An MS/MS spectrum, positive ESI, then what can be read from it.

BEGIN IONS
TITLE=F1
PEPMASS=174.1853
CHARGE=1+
174.1854 100 C10H24NO+ precursor
118.1227 11 C6H16NO+ loss of C4H8
100.1121 5 C6H14N+ loss of C4H10O
156.1385 4
156.1748 2 C10H22N+ loss of H2O
114.1278 1 C7H16N+ loss of C3H8O
146.0602 1
128.0704 1
114.0915 1
98.0964 1
116.1072 1 C6H14NO+ loss of C4H10
114.0550 1
132.0655 1
END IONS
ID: Likely formula C10H23NO ([M+H]+, ion C10H24NO+). Class: Organonitrogen compounds. tR 59 s.
Structure candidates for C10H23NO [M+H]+, most likely first: 2-(dibutylamino)ethanol, CCCCN(CCO)CCCC (50%) | not listed (50%)

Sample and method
Source given for the study: environmental samples
Mass spectrometer: Q Exactive
Study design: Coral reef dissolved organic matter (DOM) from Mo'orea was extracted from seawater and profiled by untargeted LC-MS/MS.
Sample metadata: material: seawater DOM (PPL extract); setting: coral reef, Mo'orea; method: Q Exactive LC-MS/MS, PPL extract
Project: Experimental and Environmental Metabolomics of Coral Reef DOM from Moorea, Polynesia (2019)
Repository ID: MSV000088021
